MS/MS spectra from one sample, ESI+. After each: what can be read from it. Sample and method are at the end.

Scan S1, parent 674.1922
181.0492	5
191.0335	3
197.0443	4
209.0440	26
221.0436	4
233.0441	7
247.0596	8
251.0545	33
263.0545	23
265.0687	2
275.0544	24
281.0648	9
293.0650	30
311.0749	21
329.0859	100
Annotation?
Composition C28H36NO18+; not identified further. Confidence 0.96. tR 3.4 min.
Fragment ions: 329.0859 = C14H17O9+ | 311.0749 = C14H15O8+ | 293.0650 = C14H13O7+ | 281.0648 = C13H13O7+ | 275.0544 = C14H11O6+ | 263.0545 = C13H11O6+ | 251.0545 = C12H11O6+ | 247.0596 = C13H11O5+ | 233.0441 = C12H9O5+ | 221.0436 = C11H9O5+ | 209.0440 = C10H9O5+ | 181.0492 = C9H9O4+

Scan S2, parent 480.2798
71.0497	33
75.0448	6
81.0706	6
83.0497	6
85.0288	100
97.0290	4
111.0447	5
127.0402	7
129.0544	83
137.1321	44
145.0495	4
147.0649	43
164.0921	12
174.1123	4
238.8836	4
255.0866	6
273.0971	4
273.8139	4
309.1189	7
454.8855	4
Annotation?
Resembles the [M+NH4]+ spectrum of a known compound (CC1(C)C2CCC(COC3OC(COC4OCC(O)(CO)C4O)C(O)C(O)C3O)C1C2, m/z 466.2647); the precursor differs by +CH2. Formula C22H38O10, [M+NH4]+. The link is tentative. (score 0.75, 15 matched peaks). tR 5.2 min.
Fragment ions: 309.1189 = C12H21O9+ | 255.0866 = C12H15O6+ | 164.0921 = C6H14NO4+ | 147.0649 = C6H11O4+ | 145.0495 = C6H9O4+ | 137.1321 = C10H17+ | 129.0544 = C6H9O3+ | 111.0447 = C6H7O2+ | 97.0290 = C5H5O2+ | 85.0288 = C4H5O2+ | 83.0497 = C5H7O+ | 81.0706 = C6H9+ | 75.0448 = C3H7O2+ | 71.0497 = C4H7O+

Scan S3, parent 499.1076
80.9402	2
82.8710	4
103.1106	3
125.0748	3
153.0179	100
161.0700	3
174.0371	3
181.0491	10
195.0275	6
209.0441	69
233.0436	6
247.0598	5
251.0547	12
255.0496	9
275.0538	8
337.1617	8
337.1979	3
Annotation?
Ion C21H23O14+, likely [M+H]+ of C21H22O14; structure open. Confidence 0.98. tR 3.8 min.
Fragment ions: 255.0496 = C11H11O7+ | 251.0547 = C12H11O6+ | 247.0598 = C13H11O5+ | 233.0436 = C12H9O5+ | 209.0441 = C10H9O5+ | 181.0491 = C9H9O4+ | 153.0179 = C7H5O4+

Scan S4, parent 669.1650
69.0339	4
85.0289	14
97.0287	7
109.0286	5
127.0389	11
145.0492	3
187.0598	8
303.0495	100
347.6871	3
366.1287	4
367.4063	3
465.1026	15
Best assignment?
Ion C29H33O18+, likely [M+H]+ of C29H32O18; structure open. Likely class: Flavonoids. Confidence 0.99. tR 4.4 min.
Fragment ions: 465.1026 = C21H21O12+ | 303.0495 = C15H11O7+ | 187.0598 = C8H11O5+ | 127.0389 = C6H7O3+ | 109.0286 = C6H5O2+ | 97.0287 = C5H5O2+ | 85.0289 = C4H5O2+ | 69.0339 = C4H5O+

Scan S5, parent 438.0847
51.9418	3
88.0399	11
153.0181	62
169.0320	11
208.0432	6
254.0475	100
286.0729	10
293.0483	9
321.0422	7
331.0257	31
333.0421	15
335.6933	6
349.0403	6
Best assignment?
Ion C19H20NO9S+, likely [M+H]+ of C19H19NO9S; structure open. Confidence 0.95. tR 4.3 min.
Fragment ions: 333.0421 = C16H13O6S+ | 331.0257 = C16H11O6S+ | 321.0422 = C15H13O6S+ | 293.0483 = C14H13O5S+ | 254.0475 = C11H12NO4S+ | 208.0432 = C10H10NO2S+ | 169.0320 = C8H9O2S+ | 153.0181 = C7H5O4+ | 88.0399 = C3H6NO2+

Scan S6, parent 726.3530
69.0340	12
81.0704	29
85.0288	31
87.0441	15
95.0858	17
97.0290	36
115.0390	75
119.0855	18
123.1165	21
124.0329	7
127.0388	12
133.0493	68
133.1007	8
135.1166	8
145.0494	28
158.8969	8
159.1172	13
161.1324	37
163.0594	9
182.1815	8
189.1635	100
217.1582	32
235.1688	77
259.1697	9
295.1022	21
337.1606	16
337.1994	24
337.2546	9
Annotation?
Ion C32H56NO17+, likely [M+NH4]+ of C32H52O17; structure open. Likely class: Prenol lipids. Confidence 0.97. tR 4.8 min.
Fragment ions: 337.2546 = C24H33O+ | 337.1606 = C25H21O+ | 295.1022 = C11H19O9+ | 259.1697 = C17H23O2+ | 235.1688 = C15H23O2+ | 217.1582 = C15H21O+ | 189.1635 = C14H21+ | 163.0594 = C6H11O5+ | 161.1324 = C12H17+ | 159.1172 = C12H15+ | 145.0494 = C6H9O4+ | 135.1166 = C10H15+ | 133.1007 = C10H13+ | 133.0493 = C5H9O4+ | 127.0388 = C6H7O3+ | 123.1165 = C9H15+ | 119.0855 = C9H11+ | 115.0390 = C5H7O3+ | 97.0290 = C5H5O2+ | 95.0858 = C7H11+ | 87.0441 = C4H7O2+ | 85.0288 = C4H5O2+ | 81.0704 = C6H9+ | 69.0340 = C4H5O+

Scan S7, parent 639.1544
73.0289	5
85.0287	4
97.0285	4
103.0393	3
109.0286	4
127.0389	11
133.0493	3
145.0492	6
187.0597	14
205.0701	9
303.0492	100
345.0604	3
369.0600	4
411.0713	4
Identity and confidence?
Level 3: related to the [M+H]+ ion of a known compound, O=c1c(OC2OC(CO)C(OC3OC(CO)C(O)C(O)C3O)C(O)C2O)c(-c2ccc(O)c(O)c2)oc2cc(O)cc(O)c12, with +C (+12.0000 Da). Ion C28H31O17+, neutral C28H30O17. Treat the relationship as a lead only. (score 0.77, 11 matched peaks). tR 4.7 min.
Fragment ions: 303.0492 = C15H11O7+ | 145.0492 = C6H9O4+ | 127.0389 = C6H7O3+ | 109.0286 = C6H5O2+ | 103.0393 = C4H7O3+ | 97.0285 = C5H5O2+ | 85.0287 = C4H5O2+ | 73.0289 = C3H5O2+

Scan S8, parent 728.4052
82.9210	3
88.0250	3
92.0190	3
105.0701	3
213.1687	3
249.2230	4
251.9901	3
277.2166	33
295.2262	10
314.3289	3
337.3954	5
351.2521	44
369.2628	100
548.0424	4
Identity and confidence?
Unassigned. tR 6.2 min.

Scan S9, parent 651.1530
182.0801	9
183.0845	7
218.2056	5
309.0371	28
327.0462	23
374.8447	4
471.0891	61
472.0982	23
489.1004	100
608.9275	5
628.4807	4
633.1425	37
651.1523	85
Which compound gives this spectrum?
Ion C27H32NaO17+, likely [M+Na]+ of C27H32O17; structure open. Confidence 0.97. tR 1.9 min.
Fragment ions: 651.1523 = C27H32NaO17+ (precursor) | 633.1425 = C27H30NaO16+ loss of H2O | 489.1004 = C21H22NaO12+ | 472.0982 = C21H21NaO11+• | 471.0891 = C21H20NaO11+ | 327.0462 = C15H12NaO7+ | 309.0371 = C15H10NaO6+

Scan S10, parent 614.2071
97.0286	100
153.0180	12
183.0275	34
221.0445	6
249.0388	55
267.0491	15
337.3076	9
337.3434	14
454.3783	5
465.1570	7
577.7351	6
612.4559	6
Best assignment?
Ion C27H36NO15+, likely [M+NH4]+ of C27H32O15; structure open. Likely class: Organooxygen compounds. Confidence 0.91. tR 5.1 min.
Fragment ions: 465.1570 = C26H25O8+ | 267.0491 = C12H11O7+ | 249.0388 = C12H9O6+ | 221.0445 = C11H9O5+ | 153.0180 = C7H5O4+ | 97.0286 = C5H5O2+

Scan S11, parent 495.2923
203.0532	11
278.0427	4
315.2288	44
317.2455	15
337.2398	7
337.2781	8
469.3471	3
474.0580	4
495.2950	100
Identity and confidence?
Ion C25H44NaO8+, likely [M+Na]+ of C25H44O8; structure open. Confidence 0.94. tR 7.2 min.
Fragment ions: 495.2950 = C25H44NaO8+ (precursor) | 317.2455 = C19H34NaO2+ | 315.2288 = C19H32NaO2+ | 203.0532 = C6H12NaO6+

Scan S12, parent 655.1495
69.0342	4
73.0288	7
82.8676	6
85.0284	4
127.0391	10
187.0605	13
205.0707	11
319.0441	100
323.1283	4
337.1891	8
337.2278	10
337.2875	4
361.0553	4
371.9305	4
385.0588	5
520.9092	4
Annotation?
Ion C28H31O18+, likely [M+H]+ of C28H30O18; structure open. Likely class: Flavonoids. Confidence 0.95. tR 4.5 min.
Fragment ions: 323.1283 = C20H19O4+ | 319.0441 = C15H11O8+ | 205.0707 = C8H13O6+ | 187.0605 = C8H11O5+ | 127.0391 = C6H7O3+ | 85.0284 = C4H5O2+ | 73.0288 = C3H5O2+ | 69.0342 = C4H5O+

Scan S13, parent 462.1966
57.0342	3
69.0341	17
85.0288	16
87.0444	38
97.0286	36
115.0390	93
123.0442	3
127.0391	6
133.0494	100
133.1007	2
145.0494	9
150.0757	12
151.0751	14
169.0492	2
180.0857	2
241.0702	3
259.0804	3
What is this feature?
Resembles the [M+NH4]+ spectrum of a known compound (CC(C)=CCc1cc(OC2OC(COC3OCC(O)(CO)C3O)C(O)C(O)C2O)ccc1O, m/z 490.2283); the precursor differs by -C2H4. So [M+NH4]+ of C20H28O11. The formula is firmer than the structure. tR 4.9 min.
Fragment ions: 259.0804 = C11H15O7+ | 241.0702 = C11H13O6+ | 169.0492 = C8H9O4+ | 151.0751 = C9H11O2+ | 150.0757 = C5H12NO4+ | 145.0494 = C6H9O4+ | 133.0494 = C5H9O4+ | 127.0391 = C6H7O3+ | 123.0442 = C7H7O2+ | 115.0390 = C5H7O3+ | 97.0286 = C5H5O2+ | 87.0444 = C4H7O2+ | 85.0288 = C4H5O2+ | 69.0341 = C4H5O+ | 57.0342 = C3H5O+

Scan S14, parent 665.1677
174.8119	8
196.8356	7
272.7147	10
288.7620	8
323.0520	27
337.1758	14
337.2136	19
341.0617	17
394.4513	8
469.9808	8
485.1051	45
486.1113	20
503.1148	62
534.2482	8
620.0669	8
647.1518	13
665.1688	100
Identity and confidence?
Ion C28H34NaO17+, likely [M+Na]+ of C28H34O17; structure open. Confidence 0.93. tR 3.3 min.
Fragment ions: 665.1688 = C28H34NaO17+ (precursor) | 503.1148 = C22H24NaO12+ | 485.1051 = C22H22NaO11+ | 337.2136 = C21H30NaO2+ | 323.0520 = C16H12NaO6+

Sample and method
Species: Saxifraga stolonifera
MS platform: Orbitrap Fusion
Setting: botanical garden, adult live plants
Material: stem
Dataset: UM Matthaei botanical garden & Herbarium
